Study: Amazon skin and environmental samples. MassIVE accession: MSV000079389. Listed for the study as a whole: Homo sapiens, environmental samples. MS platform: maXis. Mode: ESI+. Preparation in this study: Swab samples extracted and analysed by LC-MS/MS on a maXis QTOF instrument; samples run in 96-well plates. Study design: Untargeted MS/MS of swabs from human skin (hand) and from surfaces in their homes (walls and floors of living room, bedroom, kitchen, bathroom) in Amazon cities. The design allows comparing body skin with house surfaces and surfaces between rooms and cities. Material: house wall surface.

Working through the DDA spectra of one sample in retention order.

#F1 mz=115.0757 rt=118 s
TALL [> 50 %]: 115.0760 [C6H11O2+ (precursor)]
MEDIUM [10–50 %]: 97.0652 [C6H9O+ (loss of H2O)]; 87.0433 [C4H7O2+ (loss of C2H4)]
SHORT [≤ 10 %]: 104.0067; 97.1041
-> Likely formula C6H10O2 ([M+H]+, ion C6H11O2+). (p = 0.97).
Possible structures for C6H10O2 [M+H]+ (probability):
Gamma-Caprolactone, CCC1CCC(=O)O1 (26%)
2-(oxetan-3-yl)oxetane, C1CC(C2COC2)O1 (5%)
something else (69%)

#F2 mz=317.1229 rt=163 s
TALL [> 50 %]: 209.0810 [C11H13O4+]; 197.0806 [C10H13O4+]
MEDIUM [10–50 %]: 227.0913 [C11H15O5+ (loss of C3H6O3)]; 194.0570 [C10H10O4+•]; 281.1028 [C14H17O6+ (loss of 2 H2O)]; 182.0576 [C9H10O4+•]; 263.0943; 198.0818; 299.1110 [C14H19O7+ (loss of H2O)]; 317.1213 [C14H21O8+ (precursor)]
-> Likely formula C14H20O8 ([M+H]+, ion C14H21O8+). (p = 0.95)

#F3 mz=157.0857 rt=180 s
TALL [> 50 %]: 83.0853 [C6H11+ (loss of C2H2O3)]; 139.0746 [C8H11O2+ (loss of H2O)]; 111.0799 [C7H11O+ (loss of CH2O2)]; 95.0862 [C7H11+ (loss of CH2O3)]
MEDIUM [10–50 %]: 157.0880; 83.0486 [C5H7O+ (loss of C3H6O2)]; 93.0701 [C7H9+ (loss of CH2O2 + H2O)]; 149.0052; 118.0364; 92.0564
-> Ion formula C8H13O3+; adduct and structure open. (p = 0.99)

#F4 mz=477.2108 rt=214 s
TALL [> 50 %]: 297.1489 [C19H21O3+]; 279.1385 [C19H19O2+]
MEDIUM [10–50 %]: 237.0898 [C16H13O2+]; 223.0745 [C15H11O2+]; 280.1434; 298.1505; 199.0748 [C13H11O2+]; 211.0743 [C14H11O2+]; 251.1056 [C17H15O2+]; 295.1541 [C16H23O5+]
-> Likely formula C25H32O9 ([M+H]+, ion C25H33O9+). (p = 0.93)

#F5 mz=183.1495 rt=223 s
TALL [> 50 %]: 156.1386 [C9H18NO+ (loss of HCN)]; 183.1498 [C10H19N2O+ (precursor)]
MEDIUM [10–50 %]: 157.1418
SHORT [≤ 10 %]: 95.0850 [C7H11+ (loss of C3H8N2O)]; 123.0801 [C8H11O+ (loss of C2H8N2)]; 165.1287; 85.0669; 165.0879; 137.1330; 155.1080
-> Likely formula C10H18N2O ([M+H]+, ion C10H19N2O+). (p = 0.95)

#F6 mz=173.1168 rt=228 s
TALL [> 50 %]: 155.1065 [C9H15O2+ (loss of H2O)]; 95.0859 [C7H11+ (loss of C2H6O3)]
MEDIUM [10–50 %]: 113.0959 [C7H13O+ (loss of C2H4O2)]; 137.0958 [C9H13O+ (loss of 2 H2O)]; 156.1096; 173.1182 [C9H17O3+ (precursor)]; 109.1010 [C8H13+ (loss of CH2O2 + H2O)]; 111.0814 [C7H11O+ (loss of C2H6O2)]; 119.0867; 99.0454
-> Ion formula C9H17O3+; adduct and structure open. (p = 1.00)

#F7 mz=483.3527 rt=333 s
TALL [> 50 %]: 133.0866 [C6H13O3+]; 483.3522 [C24H51O9+ (precursor)]; 89.0596 [C4H9O2+]
MEDIUM [10–50 %]: 177.1131 [C8H17O4+]; 201.1842 [C12H25O2+]; 245.2104 [C14H29O3+]; 327.2010 [C14H31O8+]; 371.2271 [C16H35O9+]; 209.1558; 135.0850
-> Likely formula C24H50O9 ([M+H]+, ion C24H51O9+). Likely class: Organooxygen compounds. (p = 0.92).
Possible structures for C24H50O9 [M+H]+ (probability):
CCCCCCCCOCCOCCOCCOCCOCCOCCOCCOCCO (26%)
something else (74%)

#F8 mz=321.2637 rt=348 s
TALL [> 50 %]: 321.2639 [C17H37O5+ (precursor)]; 195.1224 [C8H19O5+]; 89.0592
MEDIUM [10–50 %]: 133.0865; 177.1110; 151.0967 [C6H15O4+]; 127.1483 [C9H19+]
SHORT [≤ 10 %]: 171.1723; 215.2026; 196.1253
-> Likely formula C17H36O5 ([M+H]+, ion C17H37O5+). Likely class: Organooxygen compounds. (p = 0.92).
Possible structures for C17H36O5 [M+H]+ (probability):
2-[2-[2-(2-nonoxyethoxy)ethoxy]ethoxy]ethanol, CCCCCCCCCOCCOCCOCCOCCO (49%)
2-[2-[2-[2-(7-methyloctoxy)ethoxy]ethoxy]ethoxy]ethanol, CC(C)CCCCCCOCCOCCOCCOCCO (4%)
2-[2-[2-[2-(2-methyloctoxy)ethoxy]ethoxy]ethoxy]ethanol, CCCCCCC(C)COCCOCCOCCOCCO (4%)
2-[2-[2-[2-(3-methyloctoxy)ethoxy]ethoxy]ethoxy]ethanol, CCCCCC(C)CCOCCOCCOCCOCCO (4%)
2-[2-[2-[2-(6-methyloctoxy)ethoxy]ethoxy]ethoxy]ethanol, CCC(C)CCCCCOCCOCCOCCOCCO (3%)
something else (36%)

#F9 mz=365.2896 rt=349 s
TALL [> 50 %]: 365.2901 [C19H41O6+ (precursor)]; 133.0854 [C6H13O3+]
MEDIUM [10–50 %]: 89.0592 [C4H9O2+]; 239.1494 [C10H23O6+]; 345.2086; 177.1118 [C8H17O4+]; 171.1730; 215.2008 [C13H27O2+]; 327.1996; 127.1481 [C9H19+]
-> Likely formula C19H40O6 ([M+H]+, ion C19H41O6+). Likely class: Organooxygen compounds. (p = 0.94).
Possible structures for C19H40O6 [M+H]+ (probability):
3,6,9,12,15-Pentaoxatetracosan-1-ol, CCCCCCCCCOCCOCCOCCOCCOCCO (48%)
CC(C)CCCCCCOCCOCCOCCOCCOCCO (6%)
CCCCCC(C)CCOCCOCCOCCOCCOCCO (4%)
CCCCCCC(C)COCCOCCOCCOCCOCCO (4%)
something else (38%)

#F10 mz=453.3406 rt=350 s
TALL [> 50 %]: 453.3416 [C23H49O8+ (precursor)]; 133.0857 [C6H13O3+]; 89.0600 [C4H9O2+]
MEDIUM [10–50 %]: 215.1991; 177.1126 [C8H17O4+]; 327.2019 [C14H31O8+]; 171.1736 [C11H23O+]; 259.2275 [C15H31O3+]; 221.1373 [C10H21O5+]; 117.0919 [C6H13O2+]
-> Likely formula C23H48O8 ([M+H]+, ion C23H49O8+). Likely class: Organooxygen compounds. (p = 0.97).
Possible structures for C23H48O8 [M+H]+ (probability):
CCCCCCCCCOCCOCCOCCOCCOCCOCCOCCO (27%)
something else (73%)

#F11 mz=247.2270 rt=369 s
TALL [> 50 %]: 107.0702 [C4H11O3+]
MEDIUM [10–50 %]: 85.1002 [C6H13+]; 89.0599; 247.2279 [C14H31O3+ (precursor)]; 185.1891 [C12H25O+ (loss of C2H6O2)]
SHORT [≤ 10 %]: 141.1647 [C10H21+]; 172.0954; 210.1336; 236.0908; 151.1124
-> Likely formula C14H30O3 ([M+H]+, ion C14H31O3+). Likely class: Organooxygen compounds. (p = 0.95).
Possible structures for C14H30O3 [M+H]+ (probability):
2-(2-decoxyethoxy)ethanol, CCCCCCCCCCOCCOCCO (42%)
something else (58%)

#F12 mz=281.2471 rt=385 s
TALL [> 50 %]: 263.2377 [C18H31O+ (loss of H2O)]; 245.2259 [C18H29+ (loss of 2 H2O)]; 97.1000
MEDIUM [10–50 %]: 281.2470 [C18H33O2+ (precursor)]; 175.1435; 119.0841; 111.1162 [C8H15+]; 97.0647 [C6H9O+]; 265.2145 [C17H29O2+ (loss of CH4)]; 139.1485 [C10H19+]
-> [M+H]+ of FA 18:2, C18H32O2. (p = 0.93)

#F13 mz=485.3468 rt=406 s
TALL [> 50 %]: 485.3468 [C27H49O7+ (precursor)]; 359.2061 [C18H31O7+]; 133.0855
MEDIUM [10–50 %]: 247.2061 [C17H27O+]; 291.2299; 177.1109; 165.0900 [C10H13O2+]; 121.0639 [C8H9O+]; 89.0588; 360.2102
-> Likely formula C27H48O7 ([M+H]+, ion C27H49O7+). Likely class: Benzene and substituted derivatives. (p = 0.90).
Possible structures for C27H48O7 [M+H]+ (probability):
CCCCCCC(C)(C)c1ccc(OCCOCCOCCOCCOCCOCCO)cc1 (26%)
CCCCCCCCCc1ccc(OCCOCCOCCOCCOCCOCCO)cc1 (5%)
something else (69%)

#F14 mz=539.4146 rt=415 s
TALL [> 50 %]: 133.0856 [C6H13O3+]; 539.4155 [C28H59O9+ (precursor)]; 89.0602 [C4H9O2+]
MEDIUM [10–50 %]: 177.1125 [C8H17O4+]; 371.2271 [C16H35O9+]; 301.2748 [C18H37O3+]; 257.2463 [C16H33O2+]; 372.2283; 213.2207 [C14H29O+]; 221.1385 [C10H21O5+]
-> Likely formula C28H58O9 ([M+H]+, ion C28H59O9+). Likely class: Organooxygen compounds. (p = 0.93).
Possible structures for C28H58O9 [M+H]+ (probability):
Octaethylene glycol monododecyl ether, CCCCCCCCCCCCOCCOCCOCCOCCOCCOCCOCCOCCO (50%)
something else (50%)

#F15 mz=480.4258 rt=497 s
TALL [> 50 %]: 463.3997 [C26H55O6+ (loss of NH3)]
MEDIUM [10–50 %]: 464.4019; 133.0864; 480.4254 [C26H58NO6+ (precursor)]; 239.1510; 177.1145
SHORT [≤ 10 %]: 89.0590; 465.4029; 113.1313; 151.1012
-> Likely formula C26H54O6 ([M+NH4]+, ion C26H58NO6+). Likely class: Organooxygen compounds. (p = 0.95).
Possible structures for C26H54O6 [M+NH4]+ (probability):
2-[2-[2-[2-(2-hexadecoxyethoxy)ethoxy]ethoxy]ethoxy]ethanol, CCCCCCCCCCCCCCCCOCCOCCOCCOCCOCCO (46%)
something else (54%)

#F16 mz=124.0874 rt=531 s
TALL [> 50 %]: 124.0877 [C6H10N3+ (precursor)]
SHORT [≤ 10 %]: 84.0810 [C5H10N+ (loss of CN2)]; 108.0765; 83.0596 [C4H7N2+ (loss of C2H3N)]; 105.9480
-> Ion formula C6H10N3+; adduct and structure open. (p = 1.00)

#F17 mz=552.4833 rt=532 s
TALL [> 50 %]: 535.4558 [C30H63O7+ (loss of NH3)]; 552.4821 [C30H66NO7+ (precursor)]
MEDIUM [10–50 %]: 536.4623; 133.0861; 177.1119; 283.1762 [C12H27O7+]; 537.4610; 89.0597
SHORT [≤ 10 %]: 221.1379; 341.3447
-> Likely formula C30H62O7 ([M+NH4]+, ion C30H66NO7+). Likely class: Organooxygen compounds. (p = 0.93).
Possible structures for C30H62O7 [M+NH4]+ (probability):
CCCCCCCCCCCCCCCCCCOCCOCCOCCOCCOCCOCCO (49%)
something else (51%)
